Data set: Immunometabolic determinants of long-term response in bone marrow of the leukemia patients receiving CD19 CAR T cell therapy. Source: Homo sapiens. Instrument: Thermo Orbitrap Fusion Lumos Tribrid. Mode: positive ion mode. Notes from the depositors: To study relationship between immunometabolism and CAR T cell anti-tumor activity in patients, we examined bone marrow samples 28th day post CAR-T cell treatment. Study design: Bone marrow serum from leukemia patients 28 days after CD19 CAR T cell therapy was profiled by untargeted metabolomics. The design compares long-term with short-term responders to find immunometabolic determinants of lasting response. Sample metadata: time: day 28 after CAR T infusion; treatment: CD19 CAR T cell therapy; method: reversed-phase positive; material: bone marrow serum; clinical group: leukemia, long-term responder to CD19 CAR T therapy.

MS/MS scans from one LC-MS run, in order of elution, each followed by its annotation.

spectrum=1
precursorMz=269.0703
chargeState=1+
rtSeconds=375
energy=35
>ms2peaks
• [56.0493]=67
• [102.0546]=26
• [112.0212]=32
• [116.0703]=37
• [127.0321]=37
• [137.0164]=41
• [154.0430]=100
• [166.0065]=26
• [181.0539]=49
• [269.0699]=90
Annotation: The ion is C10H13N4O3S+. Estimated probability 0.96.
Peaks: m/z 269.0699 C10H13N4O3S+ (precursor); m/z 181.0539 C7H9N4S+ loss of C3H4O3; m/z 166.0065 C6H4N3OS+ loss of C4H9NO2; m/z 154.0430 C6H8N3S+ loss of C4H5NO3; m/z 137.0164 C6H5N2S+ loss of C4H8N2O3; m/z 127.0321 C5H7N2S+ loss of C5H6N2O3; m/z 116.0703 C5H10NO2+ loss of C5H3N3OS; m/z 112.0212 C5H6NS+ loss of C5H7N3O3; m/z 102.0546 C4H8NO2+ loss of C6H5N3OS; m/z 56.0493 C3H6N+

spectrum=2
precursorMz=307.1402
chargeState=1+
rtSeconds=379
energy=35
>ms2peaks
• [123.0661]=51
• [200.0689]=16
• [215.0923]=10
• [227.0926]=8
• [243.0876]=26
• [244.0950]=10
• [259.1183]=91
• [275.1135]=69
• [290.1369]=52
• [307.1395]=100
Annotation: Likely formula C14H18N4O4 ([M+H]+, ion C14H19N4O4+). Estimated probability 0.96.
Peaks: m/z 307.1395 C14H19N4O4+ (precursor); m/z 290.1369 C14H18N4O3+•; m/z 275.1135 C13H15N4O3+ loss of CH4O; m/z 259.1183 C13H15N4O2+ loss of CH4O2; m/z 244.0950 C12H12N4O2+•; m/z 243.0876 C12H11N4O2+ loss of C2H8O2; m/z 227.0926 C12H11N4O+ loss of C2H8O3; m/z 215.0923 C11H11N4O+ loss of C3H8O3; m/z 200.0689 C10H8N4O+•; m/z 123.0661 C5H7N4+ loss of C9H12O4
Ranked candidates for C14H18N4O4 [M+H]+: COc1cc(Cc2cnc(=N)n(O)c2N)cc(OC)c1OC: 30%; COc1cc(Cc2cn(O)c(=N)nc2N)cc(OC)c1OC: 10%; COc1cc(Cc2cnc(N)nc2NO)cc(OC)c1OC: 5%; COc1cc(OC)c(OC)cc1Cc1cnc(=N)n(O)c1N (in silico): 5%; COc1ccc(Cc2cnc(=N)n(O)c2N)c(OC)c1OC: 4%; not listed: 46%

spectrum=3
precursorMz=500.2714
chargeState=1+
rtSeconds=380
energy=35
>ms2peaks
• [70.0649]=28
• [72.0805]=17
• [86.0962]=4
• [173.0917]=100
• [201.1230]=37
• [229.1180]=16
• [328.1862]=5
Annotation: Likely formula C22H37N5O8 ([M+H]+, ion C22H38N5O8+). Estimated probability 1.00.
Peaks: m/z 328.1862 C15H26N3O5+ loss of C7H12N2O3; m/z 229.1180 C10H17N2O4+; m/z 201.1230 C9H17N2O3+; m/z 173.0917 C7H13N2O3+; m/z 72.0805 C4H10N+; m/z 70.0649 C4H8N+
Ranked candidates for C22H37N5O8 [M+H]+: CC(C)CC(NC(=O)C(N)CC(=O)O)C(=O)NC(C(=O)N1CCCC1C(=O)NCC(=O)O)C(C)C (in silico): 6%; CC(C)CC(N)C(=O)NC(CC(=O)O)C(=O)NC(C(=O)N1CCCC1C(=O)NCC(=O)O)C(C)C (in silico): 4%; not listed: 90%

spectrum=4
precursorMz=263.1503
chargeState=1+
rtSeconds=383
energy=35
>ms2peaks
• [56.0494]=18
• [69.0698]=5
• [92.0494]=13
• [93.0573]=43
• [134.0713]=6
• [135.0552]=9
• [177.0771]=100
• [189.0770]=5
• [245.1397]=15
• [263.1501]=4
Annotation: Likely formula C13H18N4O2 ([M+H]+, ion C13H19N4O2+). Estimated probability 0.95.
Peaks: m/z 263.1501 C13H19N4O2+ (precursor); m/z 245.1397 C13H17N4O+ loss of H2O; m/z 189.0770 C9H9N4O+ loss of C4H10O; m/z 177.0771 C8H9N4O+ loss of C5H10O; m/z 135.0552 C7H7N2O+ loss of C6H12N2O; m/z 134.0713 C7H8N3+ loss of C6H11NO2; m/z 93.0573 C6H7N+•; m/z 92.0494 C6H6N+ loss of C7H13N3O2; m/z 69.0698 C5H9+ loss of C8H10N4O2; m/z 56.0494 C3H6N+

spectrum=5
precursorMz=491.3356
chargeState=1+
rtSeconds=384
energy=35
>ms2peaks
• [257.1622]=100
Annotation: Likely formula C14H22N2O ([2M+Na]+, ion C28H44N4NaO2+). Another ion of the same compound would help confirm this. Estimated probability 0.92.
Peaks: m/z 257.1622 C14H22N2NaO+

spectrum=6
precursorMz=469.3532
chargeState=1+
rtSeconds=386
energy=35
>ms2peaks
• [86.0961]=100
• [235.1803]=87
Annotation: The ion is C28H45N4O2+. Estimated probability 0.99.
Peaks: m/z 235.1803 C14H23N2O+; m/z 86.0961 C5H12N+

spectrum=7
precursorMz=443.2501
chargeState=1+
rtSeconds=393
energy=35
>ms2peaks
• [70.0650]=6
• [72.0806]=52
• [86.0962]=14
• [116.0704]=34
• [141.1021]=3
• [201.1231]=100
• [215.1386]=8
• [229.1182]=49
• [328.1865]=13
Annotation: Likely formula C20H34N4O7 ([M+H]+, ion C20H35N4O7+). Estimated probability 0.98.
Peaks: m/z 328.1865 C15H26N3O5+ loss of C5H9NO2; m/z 229.1182 C10H17N2O4+; m/z 215.1386 C10H19N2O3+; m/z 201.1231 C9H17N2O3+; m/z 116.0704 C5H10NO2+; m/z 86.0962 C5H12N+; m/z 72.0806 C4H10N+; m/z 70.0650 C4H8N+
Ranked candidates for C20H34N4O7 [M+H]+: CC(C)CC(NC(=O)C(N)CC(=O)O)C(=O)NC(C(=O)N1CCCC1C(=O)O)C(C)C (in silico): 6%; CCC(C)C(NC(=O)C(N)CC(=O)O)C(=O)NC(C(=O)N1CCCC1C(=O)O)C(C)C (in silico): 4%; not listed: 90%

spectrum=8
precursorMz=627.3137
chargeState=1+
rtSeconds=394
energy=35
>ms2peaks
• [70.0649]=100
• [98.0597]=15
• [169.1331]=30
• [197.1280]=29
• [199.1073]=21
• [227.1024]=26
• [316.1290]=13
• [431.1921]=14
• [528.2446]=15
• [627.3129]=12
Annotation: Likely formula C31H42N6O8 ([M+H]+, ion C31H43N6O8+). Estimated probability 0.99.
Peaks: m/z 627.3129 C31H43N6O8+ (precursor); m/z 528.2446 C26H34N5O7+ loss of C5H9NO; m/z 431.1921 C21H27N4O6+ loss of C10H16N2O2; m/z 316.1290 C16H18N3O4+; m/z 199.1073 C9H15N2O3+; m/z 197.1280 C10H17N2O2+; m/z 169.1331 C9H17N2O+; m/z 98.0597 C5H8NO+; m/z 70.0649 C4H8N+
Ranked candidates for C31H42N6O8 [M+H]+: CC(C)C(N)C(=O)N1CCCC1C(=O)N1CCCC1C(=O)NC(CCC(=O)O)C(=O)NC(Cc1c[nH]c2ccccc12)C(=O)O (in silico): 21%; not listed: 79%

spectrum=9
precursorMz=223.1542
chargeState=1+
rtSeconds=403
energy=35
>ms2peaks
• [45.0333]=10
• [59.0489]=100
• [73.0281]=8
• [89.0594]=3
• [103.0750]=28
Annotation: The ion is C10H23O5+. Estimated probability 1.00.
Peaks: m/z 103.0750 C5H11O2+ loss of C5H12O3; m/z 73.0281 C3H5O2+ loss of C7H18O3; m/z 59.0489 C3H7O+ loss of C7H16O4; m/z 45.0333 C2H5O+ loss of C8H18O4

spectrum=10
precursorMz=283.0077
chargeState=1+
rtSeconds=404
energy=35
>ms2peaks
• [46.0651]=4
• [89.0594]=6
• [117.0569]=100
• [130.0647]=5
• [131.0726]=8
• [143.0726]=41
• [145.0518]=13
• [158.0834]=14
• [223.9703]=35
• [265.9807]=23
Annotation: Likely formula C11H11BrN2O2 ([M+H]+, ion C11H12BrN2O2+). Estimated probability 0.99.
Peaks: m/z 265.9807 C11H9BrNO2+ loss of NH3; m/z 223.9703 C9H7BrNO+ loss of C2H5NO; m/z 158.0834 C10H10N2+•; m/z 145.0518 C9H7NO+•; m/z 143.0726 C10H9N+•; m/z 130.0647 C9H8N+ loss of C2H4BrNO2; m/z 117.0569 C8H7N+•; m/z 46.0651 C2H8N+
Ranked candidates for C11H11BrN2O2 [M+H]+: 5-Bromo-tryptophan, NC(Cc1c[nH]c2ccc(Br)cc12)C(=O)O: 25%; 2-amino-3-(6-bromo-1H-indol-3-yl)propanoic acid, NC(Cc1c[nH]c2cc(Br)ccc12)C(=O)O: 15%; not listed: 60%

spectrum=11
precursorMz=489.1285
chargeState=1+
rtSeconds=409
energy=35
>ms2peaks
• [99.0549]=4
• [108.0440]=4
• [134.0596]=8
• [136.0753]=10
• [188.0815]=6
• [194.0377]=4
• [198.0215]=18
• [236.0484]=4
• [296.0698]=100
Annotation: Likely formula C18H21N3O10S ([M+NH4]+, ion C18H25N4O10S+). Estimated probability 0.95.
Peaks: m/z 296.0698 C12H14N3O4S+ loss of C6H11NO6; m/z 198.0215 C8H8NO3S+; m/z 194.0377 C8H8N3OS+; m/z 188.0815 C10H10N3O+; m/z 136.0753 C8H10NO+; m/z 134.0596 C8H8NO+
Ranked candidates for C18H21N3O10S [M+NH4]+: CC(=O)Nc1ccc(S(=O)(=O)N(c2cc(C)on2)C2OC(C(=O)O)C(O)C(O)C2O)cc1 (in silico): 19%; not listed: 81%

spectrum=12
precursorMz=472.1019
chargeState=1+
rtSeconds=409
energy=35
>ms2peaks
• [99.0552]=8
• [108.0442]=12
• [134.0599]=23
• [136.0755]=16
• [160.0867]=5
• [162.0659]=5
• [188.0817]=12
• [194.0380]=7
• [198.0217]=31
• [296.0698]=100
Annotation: Likely formula C18H21N3O10S ([M+H]+, ion C18H22N3O10S+). Estimated probability 0.92.
Peaks: m/z 296.0698 C12H14N3O4S+ loss of C6H8O6; m/z 198.0217 C8H8NO3S+; m/z 194.0380 C8H8N3OS+; m/z 188.0817 C10H10N3O+; m/z 162.0659 C8H8N3O+; m/z 160.0867 C9H10N3+; m/z 136.0755 C8H10NO+; m/z 134.0599 C8H8NO+; m/z 108.0442 C6H6NO+; m/z 99.0552 C4H7N2O+
Ranked candidates for C18H21N3O10S [M+H]+: CC(=O)Nc1ccc(S(=O)(=O)N(c2cc(C)on2)C2OC(C(=O)O)C(O)C(O)C2O)cc1 (in silico): 18%; CC(=O)Nc1ccc(S(=O)(=O)Nc2cc(CC3OC(C(=O)O)C(O)C(O)C3O)on2)cc1 (in silico): 3%; not listed: 79%

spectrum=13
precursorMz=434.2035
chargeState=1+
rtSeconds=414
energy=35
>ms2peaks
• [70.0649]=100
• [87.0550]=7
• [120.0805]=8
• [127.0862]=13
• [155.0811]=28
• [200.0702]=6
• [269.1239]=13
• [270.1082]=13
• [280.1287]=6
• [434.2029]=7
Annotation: Likely formula C20H27N5O6 ([M+H]+, ion C20H28N5O6+). Class: Polypeptides. Estimated probability 0.96.
Peaks: m/z 434.2029 C20H28N5O6+ (precursor); m/z 280.1287 C13H18N3O4+ loss of C7H10N2O2; m/z 270.1082 C11H16N3O5+ loss of C9H12N2O; m/z 269.1239 C11H17N4O4+ loss of C9H11NO2; m/z 200.0702 C12H10NO2+; m/z 155.0811 C7H11N2O2+; m/z 127.0862 C6H11N2O+; m/z 120.0805 C8H10N+; m/z 87.0550 C3H7N2O+; m/z 70.0649 C4H8N+
Ranked candidates for C20H27N5O6 [M+H]+: NC(=O)CC(NC(=O)C(Cc1ccccc1)NC(=O)CNC(=O)C1CCCN1)C(=O)O (in silico): 16%; not listed: 84%

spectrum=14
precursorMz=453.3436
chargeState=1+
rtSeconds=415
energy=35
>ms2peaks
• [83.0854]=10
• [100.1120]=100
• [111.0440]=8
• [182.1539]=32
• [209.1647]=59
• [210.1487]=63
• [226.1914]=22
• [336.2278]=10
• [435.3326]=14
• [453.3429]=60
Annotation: The ion is C24H45N4O4+. Estimated probability 0.99.
Peaks: m/z 453.3429 C24H45N4O4+ (precursor); m/z 435.3326 C24H43N4O3+ loss of H2O; m/z 336.2278 C18H30N3O3+ loss of C6H15NO; m/z 226.1914 C12H24N3O+; m/z 210.1487 C12H20NO2+; m/z 209.1647 C12H21N2O+; m/z 182.1539 C11H20NO+; m/z 111.0440 C6H7O2+; m/z 100.1120 C6H14N+; m/z 83.0854 C6H11+

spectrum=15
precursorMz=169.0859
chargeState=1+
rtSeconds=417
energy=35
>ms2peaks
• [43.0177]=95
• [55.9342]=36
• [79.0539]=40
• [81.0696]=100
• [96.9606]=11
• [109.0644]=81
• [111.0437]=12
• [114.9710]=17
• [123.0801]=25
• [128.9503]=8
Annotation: The ion is C9H13O3+. Estimated probability 0.98.
Peaks: m/z 123.0801 C8H11O+ loss of CH2O2; m/z 111.0437 C6H7O2+ loss of C3H6O; m/z 109.0644 C7H9O+ loss of C2H4O2; m/z 81.0696 C6H9+ loss of C3H4O3; m/z 79.0539 C6H7+ loss of C3H6O3; m/z 43.0177 C2H3O+ loss of C7H10O2
Ranked candidates for C9H12O3 [M+H]+: 3-methyl-2-(3-oxobutyl)-2H-furan-5-one, CC(=O)CCC1OC(=O)C=C1C: 18%; CC(=O)CCC1=C(C)COC1=O (in silico): 6%; 3,5-dimethyl-5-(2-oxopropyl)furan-2-one, CC(=O)CC1(C)C=C(C)C(=O)O1: 5%; not listed: 71%

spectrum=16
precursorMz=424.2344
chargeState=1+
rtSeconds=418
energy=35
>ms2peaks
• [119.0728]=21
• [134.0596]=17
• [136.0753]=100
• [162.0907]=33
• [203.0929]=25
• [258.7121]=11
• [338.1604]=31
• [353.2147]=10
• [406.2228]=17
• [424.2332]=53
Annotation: Likely formula C23H29N5O3 ([M+H]+, ion C23H30N5O3+). Class: Diazinanes. Estimated probability 0.96.
Peaks: m/z 424.2332 C23H30N5O3+ (precursor); m/z 406.2228 C23H28N5O2+ loss of H2O; m/z 338.1604 C18H20N5O2+ loss of C5H10O; m/z 203.0929 C10H11N4O+; m/z 162.0907 C10H12NO+; m/z 136.0753 C8H10NO+; m/z 134.0596 C8H8NO+; m/z 119.0728 C8H9N+•
Ranked candidates for C23H29N5O3 [M+H]+: CCC(C(C)O)n1ncn(-c2ccc(N3CCN(c4ccc(O)cc4)CC3)cc2)c1=O: 50%; not listed: 50%

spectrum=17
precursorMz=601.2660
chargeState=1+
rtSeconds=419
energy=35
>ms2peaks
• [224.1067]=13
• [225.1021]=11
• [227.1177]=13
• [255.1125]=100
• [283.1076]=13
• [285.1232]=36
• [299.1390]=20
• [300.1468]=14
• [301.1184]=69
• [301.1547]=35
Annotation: Likely formula C33H36N4O7 ([M+H]+, ion C33H37N4O7+). Class: Tetrapyrroles and derivatives. Estimated probability 0.98.
Peaks: m/z 301.1547 C17H21N2O3+; m/z 301.1184 C16H17N2O4+; m/z 300.1468 C17H20N2O3+•; m/z 299.1390 C17H19N2O3+; m/z 285.1232 C16H17N2O3+; m/z 283.1076 C16H15N2O3+; m/z 255.1125 C15H15N2O2+; m/z 227.1177 C14H15N2O+; m/z 225.1021 C14H13N2O+; m/z 224.1067 C15H14NO+

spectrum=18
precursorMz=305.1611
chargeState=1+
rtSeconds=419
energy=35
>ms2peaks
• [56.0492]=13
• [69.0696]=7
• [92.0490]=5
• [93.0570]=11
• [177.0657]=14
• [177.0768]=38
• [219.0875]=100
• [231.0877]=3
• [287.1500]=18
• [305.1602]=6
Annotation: Likely formula C15H20N4O3 ([M+H]+, ion C15H21N4O3+). Class: Benzene and substituted derivatives. Estimated probability 0.91.
Peaks: m/z 305.1602 C15H21N4O3+ (precursor); m/z 287.1500 C15H19N4O2+ loss of H2O; m/z 219.0875 C10H11N4O2+ loss of C5H10O; m/z 177.0768 C8H9N4O+ loss of C7H12O2; m/z 177.0657 C9H9N2O2+ loss of C6H12N2O; m/z 93.0570 C6H7N+•; m/z 92.0490 C6H6N+; m/z 69.0696 C5H9+; m/z 56.0492 C3H6N+
Ranked candidates for C15H20N4O3 [M+H]+: CCC(C(C)O)n1ncn(-c2ccc(NC(C)=O)cc2)c1=O: 49%; not listed: 51%

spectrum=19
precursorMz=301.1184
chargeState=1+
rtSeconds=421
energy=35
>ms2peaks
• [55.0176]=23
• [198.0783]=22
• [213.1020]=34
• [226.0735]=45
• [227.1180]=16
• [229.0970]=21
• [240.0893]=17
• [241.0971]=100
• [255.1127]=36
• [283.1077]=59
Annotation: The ion is C16H17N2O4+. Estimated probability 0.91.
Peaks: m/z 283.1077 C16H15N2O3+ loss of H2O; m/z 255.1127 C15H15N2O2+ loss of CH2O2; m/z 241.0971 C14H13N2O2+ loss of C2H4O2; m/z 240.0893 C14H12N2O2+•; m/z 229.0970 C13H13N2O2+ loss of C3H4O2; m/z 227.1180 C14H15N2O+ loss of C2H2O3; m/z 226.0735 C13H10N2O2+•; m/z 213.1020 C13H13N2O+ loss of C3H4O3; m/z 198.0783 C12H10N2O+•; m/z 55.0176 C3H3O+

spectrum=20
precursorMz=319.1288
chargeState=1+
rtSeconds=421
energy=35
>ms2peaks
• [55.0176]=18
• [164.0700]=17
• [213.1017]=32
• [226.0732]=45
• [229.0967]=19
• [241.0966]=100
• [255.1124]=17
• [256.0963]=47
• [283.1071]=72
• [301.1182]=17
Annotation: Likely formula C16H18N2O5 ([M+H]+, ion C16H19N2O5+). Estimated probability 0.93.
Peaks: m/z 301.1182 C16H17N2O4+ loss of H2O; m/z 283.1071 C16H15N2O3+ loss of 2 H2O; m/z 256.0963 C15H14NO3+ loss of CH5NO2; m/z 255.1124 C15H15N2O2+ loss of CH2O2 + H2O; m/z 241.0966 C14H13N2O2+ loss of C2H6O3; m/z 229.0967 C13H13N2O2+ loss of C3H6O3; m/z 226.0732 C13H10N2O2+•; m/z 213.1017 C13H13N2O+ loss of C3H6O4; m/z 164.0700 C9H10NO2+ loss of C7H9NO3; m/z 55.0176 C3H3O+
Ranked candidates for C16H18N2O5 [M+H]+: C=CC1=C(C)C(=O)NC1(O)C=C1NC(=O)C(CCC(=O)O)=C1C: 19%; C=CC1=C(C)C(=O)NC1=CC1(O)NC(=O)C(CCC(=O)O)=C1C: 8%; C=CC1=C(C)C(O)(C=C2NC(=O)C(CCC(=O)O)=C2C)NC1=O: 6%; not listed: 67%

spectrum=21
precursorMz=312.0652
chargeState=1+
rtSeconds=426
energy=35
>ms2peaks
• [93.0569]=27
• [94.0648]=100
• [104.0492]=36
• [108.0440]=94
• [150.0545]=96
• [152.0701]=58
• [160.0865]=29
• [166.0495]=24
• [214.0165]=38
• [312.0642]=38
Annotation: Likely formula C12H13N3O5S ([M+H]+, ion C12H14N3O5S+). Class: Benzene and substituted derivatives. Estimated probability 1.00.
Peaks: m/z 312.0642 C12H14N3O5S+ (precursor); m/z 214.0165 C8H8NO4S+ loss of C4H6N2O; m/z 166.0495 C8H8NO3+ loss of C4H6N2O2S; m/z 160.0865 C9H10N3+ loss of C3H4O5S; m/z 152.0701 C8H10NO2+ loss of C4H4N2O3S; m/z 150.0545 C8H8NO2+ loss of C4H6N2O3S; m/z 108.0440 C6H6NO+; m/z 104.0492 C7H6N+; m/z 94.0648 C6H8N+; m/z 93.0569 C6H7N+•
Ranked candidates for C12H13N3O5S [M+H]+: Cc1cc(NS(=O)(=O)c2ccc(NC(=O)CO)cc2)no1 (in silico): 23%; not listed: 77%

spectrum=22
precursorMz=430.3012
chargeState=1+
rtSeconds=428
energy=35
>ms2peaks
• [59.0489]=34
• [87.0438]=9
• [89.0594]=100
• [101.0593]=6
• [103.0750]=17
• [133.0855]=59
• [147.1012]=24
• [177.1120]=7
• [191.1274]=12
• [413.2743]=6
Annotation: Likely formula C19H40O9 ([M+NH4]+, ion C19H44NO9+). Estimated probability 0.96.
Peaks: m/z 413.2743 C19H41O9+ loss of NH3; m/z 191.1274 C9H19O4+; m/z 177.1120 C8H17O4+; m/z 147.1012 C7H15O3+; m/z 133.0855 C6H13O3+; m/z 103.0750 C5H11O2+; m/z 101.0593 C5H9O2+; m/z 89.0594 C4H9O2+; m/z 87.0438 C4H7O2+; m/z 59.0489 C3H7O+

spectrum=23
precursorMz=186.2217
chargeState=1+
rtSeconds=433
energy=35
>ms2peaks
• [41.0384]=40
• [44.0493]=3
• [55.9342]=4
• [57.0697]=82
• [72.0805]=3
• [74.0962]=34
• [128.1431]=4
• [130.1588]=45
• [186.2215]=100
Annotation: Neutral formula C12H27N ([M+H]+); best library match Tributylamine, SMILES CCCCN(CCCC)CCCC. A positional isomer or stereoisomer could give the same spectrum.
Peaks: m/z 186.2215 C12H28N+ (precursor); m/z 130.1588 C8H20N+ (*N(CCCC)CCCC); m/z 128.1431 C8H18N+ (*N(CCCC)CCCC); m/z 74.0962 C4H12N+ loss of C8H16; m/z 72.0805 C4H10N+ loss of C8H18; m/z 57.0697 C4H9+ (*CCCC)

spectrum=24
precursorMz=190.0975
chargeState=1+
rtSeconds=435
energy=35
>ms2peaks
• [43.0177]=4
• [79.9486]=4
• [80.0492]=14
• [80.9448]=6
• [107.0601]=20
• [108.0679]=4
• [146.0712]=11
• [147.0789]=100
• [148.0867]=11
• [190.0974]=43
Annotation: Tentative composition C10H12N3O+. Estimated probability 0.81.
Peaks: m/z 190.0974 C10H12N3O+ (precursor); m/z 148.0867 C8H10N3+ loss of C2H2O; m/z 147.0789 C8H9N3+•; m/z 146.0712 C8H8N3+ loss of C2H4O; m/z 107.0601 C6H7N2+ loss of C4H5NO; m/z 80.0492 C5H6N+ loss of C5H6N2O; m/z 43.0177 C2H3O+ loss of C8H9N3
Ranked candidates for C10H11N3O [M+H]+: 1-(6-amino-1H-benzimidazol-2-yl)propan-2-one, CC(=O)Cc1nc2ccc(N)cc2[nH]1: 21%; not listed: 79%

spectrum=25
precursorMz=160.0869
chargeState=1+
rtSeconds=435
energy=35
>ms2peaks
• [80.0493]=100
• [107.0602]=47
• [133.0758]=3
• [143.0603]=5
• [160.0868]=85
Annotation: The ion is C9H10N3+. Estimated probability 1.00.
Peaks: m/z 160.0868 C9H10N3+ (precursor); m/z 143.0603 C9H7N2+ loss of NH3; m/z 107.0602 C6H7N2+ loss of C3H3N; m/z 80.0493 C5H6N+ loss of C4H4N2

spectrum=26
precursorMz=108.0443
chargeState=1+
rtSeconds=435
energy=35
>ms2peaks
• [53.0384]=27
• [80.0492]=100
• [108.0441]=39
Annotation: The ion is C6H6NO+. May be an in-source fragment. Estimated probability 1.00.
Peaks: m/z 108.0441 C6H6NO+ (precursor); m/z 80.0492 C5H6N+ loss of CO; m/z 53.0384 C4H5+ loss of C2HNO

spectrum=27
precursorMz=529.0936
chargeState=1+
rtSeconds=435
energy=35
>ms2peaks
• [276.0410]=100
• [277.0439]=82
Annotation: Likely formula C10H11N3O3S ([2M+Na]+, ion C20H22N6NaO6S2+). Class: Benzene and substituted derivatives. Another ion of the same compound would help confirm this. Estimated probability 0.93.

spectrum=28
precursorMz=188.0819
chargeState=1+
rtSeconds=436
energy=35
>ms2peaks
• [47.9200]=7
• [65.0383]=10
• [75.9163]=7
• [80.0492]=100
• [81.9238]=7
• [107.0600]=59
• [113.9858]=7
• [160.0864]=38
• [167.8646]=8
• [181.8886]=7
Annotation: The ion is C10H10N3O+. Estimated probability 0.96.
Peaks: m/z 160.0864 C9H10N3+ loss of CO; m/z 107.0600 C6H7N2+ loss of C4H3NO; m/z 80.0492 C5H6N+ loss of C5H4N2O; m/z 65.0383 C5H5+ loss of C5H5N3O

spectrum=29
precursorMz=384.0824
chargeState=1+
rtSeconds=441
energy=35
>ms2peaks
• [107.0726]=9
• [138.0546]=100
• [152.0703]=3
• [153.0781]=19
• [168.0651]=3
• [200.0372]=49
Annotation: Level 2: Pantoprazole | C16H15F2N3O4S | [M+H]+ | COc1ccnc(CS(=O)c2nc3ccc(OC(F)F)cc3[nH]2)c1OC.
Peaks: m/z 153.0781 C8H11NO2+•; m/z 152.0703 C8H10NO2+ (*Cc1nccc(OC)c1OC); m/z 138.0546 C7H8NO2+ (*c1nccc(OC)c1OC)

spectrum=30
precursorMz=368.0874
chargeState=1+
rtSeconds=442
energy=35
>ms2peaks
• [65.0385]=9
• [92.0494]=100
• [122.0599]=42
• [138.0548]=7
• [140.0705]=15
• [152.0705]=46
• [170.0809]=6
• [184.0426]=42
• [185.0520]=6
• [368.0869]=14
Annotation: [M+H]+ of Pantoprazole sulfide (C16H15F2N3O3S); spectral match. COc1ccnc(CSc2nc3cc(OC(F)F)ccc3[nH]2)c1OC Isomers are not excluded.
Peaks: m/z 368.0869 C16H16F2N3O3S+ (precursor); m/z 185.0520 C8H7F2N2O+ (*c1nc2cc(OC(F)F)ccc2[nH]1); m/z 65.0385 C5H5+

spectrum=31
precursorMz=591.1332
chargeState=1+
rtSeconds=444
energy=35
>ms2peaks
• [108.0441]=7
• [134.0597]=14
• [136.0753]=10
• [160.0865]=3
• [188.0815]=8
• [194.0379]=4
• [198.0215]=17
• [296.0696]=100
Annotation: Best structure, with high confidence: Acetyl-sulfamethoxazole, CC(=O)Nc1ccc(S(=O)(=O)Nc2cc(C)on2)cc1 (C12H13N3O4S, [2M+H]+). Another ion of the same compound would help confirm this. Estimated probability 0.90.
Peaks: m/z 198.0215 C8H8NO3S+ (*S(=O)(=O)c1ccc(NC(C)=O)cc1); m/z 188.0815 C10H10N3O+; m/z 136.0753 C8H10NO+ (*c1ccc(NC(C)=O)cc1); m/z 134.0597 C8H8NO+ (*c1ccc(NC(C)=O)cc1); m/z 108.0441 C6H6NO+

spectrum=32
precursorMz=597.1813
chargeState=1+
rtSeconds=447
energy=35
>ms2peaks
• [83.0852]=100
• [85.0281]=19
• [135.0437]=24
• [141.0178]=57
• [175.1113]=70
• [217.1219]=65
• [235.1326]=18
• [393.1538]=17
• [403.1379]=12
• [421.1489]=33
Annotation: Tentative composition C27H33O15+. Estimated probability 0.72.
Peaks: m/z 421.1489 C21H25O9+ loss of C6H8O6; m/z 403.1379 C21H23O8+ loss of C6H10O7; m/z 393.1538 C20H25O8+; m/z 235.1326 C14H19O3+; m/z 217.1219 C14H17O2+; m/z 175.1113 C12H15O+; m/z 141.0178 C6H5O4+; m/z 135.0437 C8H7O2+; m/z 85.0281 C4H5O2+; m/z 83.0852 C6H11+

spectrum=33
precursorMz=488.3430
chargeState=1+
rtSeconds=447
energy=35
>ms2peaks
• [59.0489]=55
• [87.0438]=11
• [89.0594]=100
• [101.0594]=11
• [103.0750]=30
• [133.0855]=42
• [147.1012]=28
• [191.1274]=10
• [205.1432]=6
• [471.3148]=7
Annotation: Likely formula C22H46O10 ([M+NH4]+, ion C22H50NO10+). Class: Organooxygen compounds. Estimated probability 0.99.
Peaks: m/z 471.3148 C22H47O10+ loss of NH3; m/z 205.1432 C10H21O4+; m/z 191.1274 C9H19O4+; m/z 147.1012 C7H15O3+; m/z 133.0855 C6H13O3+; m/z 103.0750 C5H11O2+; m/z 101.0594 C5H9O2+; m/z 89.0594 C4H9O2+; m/z 87.0438 C4H7O2+; m/z 59.0489 C3H7O+
Ranked candidates for C22H46O10 [M+NH4]+: CCCOCCOCCOCCOCCOCCOCCOCCOCCOCCOC: 28%; COCCOCCOCCOCCOCCOCCOCCOCCOCCOC(C)C: 11%; not listed: 61%

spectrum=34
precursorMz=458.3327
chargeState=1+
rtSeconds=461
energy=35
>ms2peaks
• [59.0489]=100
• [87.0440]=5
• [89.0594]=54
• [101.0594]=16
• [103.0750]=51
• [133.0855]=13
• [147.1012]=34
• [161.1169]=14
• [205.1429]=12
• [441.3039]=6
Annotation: Likely formula C21H44O9 ([M+NH4]+, ion C21H48NO9+). Class: Organooxygen compounds. Estimated probability 0.97.
Peaks: m/z 441.3039 C21H45O9+ loss of NH3; m/z 205.1429 C10H21O4+; m/z 161.1169 C8H17O3+; m/z 147.1012 C7H15O3+; m/z 133.0855 C6H13O3+; m/z 103.0750 C5H11O2+; m/z 101.0594 C5H9O2+; m/z 89.0594 C4H9O2+; m/z 87.0440 C4H7O2+; m/z 59.0489 C3H7O+
Ranked candidates for C21H44O9 [M+NH4]+: CCCCOCCOCCOCCOCCOCCOCCOCCOCCOC: 17%; not listed: 83%

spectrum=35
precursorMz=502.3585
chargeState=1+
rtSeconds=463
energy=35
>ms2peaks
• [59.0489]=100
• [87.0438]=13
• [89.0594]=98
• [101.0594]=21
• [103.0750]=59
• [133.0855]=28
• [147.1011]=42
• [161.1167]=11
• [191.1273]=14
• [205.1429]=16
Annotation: Likely formula C23H48O10 ([M+NH4]+, ion C23H52NO10+). Estimated probability 0.96.
Peaks: m/z 205.1429 C10H21O4+; m/z 191.1273 C9H19O4+; m/z 161.1167 C8H17O3+; m/z 147.1011 C7H15O3+; m/z 133.0855 C6H13O3+; m/z 103.0750 C5H11O2+; m/z 101.0594 C5H9O2+; m/z 89.0594 C4H9O2+; m/z 87.0438 C4H7O2+; m/z 59.0489 C3H7O+
Ranked candidates for C23H48O10 [M+NH4]+: CCCCOCCOCCOCCOCCOCCOCCOCCOCCOCCOC: 20%; not listed: 80%

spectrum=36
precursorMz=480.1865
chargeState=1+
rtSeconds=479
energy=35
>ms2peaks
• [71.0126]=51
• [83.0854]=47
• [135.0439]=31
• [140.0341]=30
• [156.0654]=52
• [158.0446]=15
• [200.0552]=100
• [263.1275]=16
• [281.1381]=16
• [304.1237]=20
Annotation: Tentative composition C23H30NO10+. Estimated probability 0.54.
Peaks: m/z 304.1237 C9H22NO10+ loss of C14H8; m/z 281.1381 C15H21O5+ loss of C8H9NO5; m/z 263.1275 C15H19O4+; m/z 200.0552 C8H10NO5+; m/z 158.0446 C6H8NO4+; m/z 156.0654 C7H10NO3+; m/z 140.0341 C6H6NO3+; m/z 135.0439 C8H7O2+; m/z 83.0854 C6H11+; m/z 71.0126 C3H3O2+

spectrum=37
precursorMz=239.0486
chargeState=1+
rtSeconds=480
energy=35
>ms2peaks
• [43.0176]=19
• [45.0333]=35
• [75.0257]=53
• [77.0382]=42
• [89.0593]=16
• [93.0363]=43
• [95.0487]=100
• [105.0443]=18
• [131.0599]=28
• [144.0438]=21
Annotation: Likely formula C10H10N2O3S ([M+H]+, ion C10H11N2O3S+). Estimated probability 0.96.
Peaks: m/z 144.0438 C9H6NO+ loss of CH5NO2S; m/z 131.0599 C8H7N2+ loss of C2H4O3S; m/z 105.0443 C6H5N2+ loss of C4H6O3S; m/z 95.0487 C6H7O+ loss of C4H4N2O2S; m/z 77.0382 C6H5+ loss of C4H6N2O3S; m/z 75.0257 C3H7S+ loss of C7H4N2O3; m/z 45.0333 C2H5O+ loss of C8H6N2O2S; m/z 43.0176 C2H3O+ loss of C8H8N2O2S
Ranked candidates for C10H10N2O3S [M+H]+: N-(5-methyl-1,2-oxazol-3-yl)benzenesulfonamide, Cc1cc(NS(=O)(=O)c2ccccc2)no1: 44%; not listed: 56%

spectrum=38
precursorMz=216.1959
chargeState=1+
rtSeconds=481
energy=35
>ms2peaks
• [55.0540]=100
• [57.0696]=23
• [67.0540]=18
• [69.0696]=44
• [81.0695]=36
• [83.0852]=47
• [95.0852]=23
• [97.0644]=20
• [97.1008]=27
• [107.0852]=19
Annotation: The ion is C12H26NO2+. Estimated probability 1.00.
Peaks: m/z 107.0852 C8H11+ loss of C4H15NO2; m/z 97.1008 C7H13+ loss of C5H13NO2; m/z 97.0644 C6H9O+ loss of C6H17NO; m/z 95.0852 C7H11+ loss of C5H15NO2; m/z 83.0852 C6H11+ loss of C6H15NO2; m/z 81.0695 C6H9+ loss of C6H17NO2; m/z 69.0696 C5H9+ loss of C7H17NO2; m/z 67.0540 C5H7+ loss of C7H19NO2; m/z 57.0696 C4H9+ loss of C8H17NO2; m/z 55.0540 C4H7+ loss of C8H19NO2
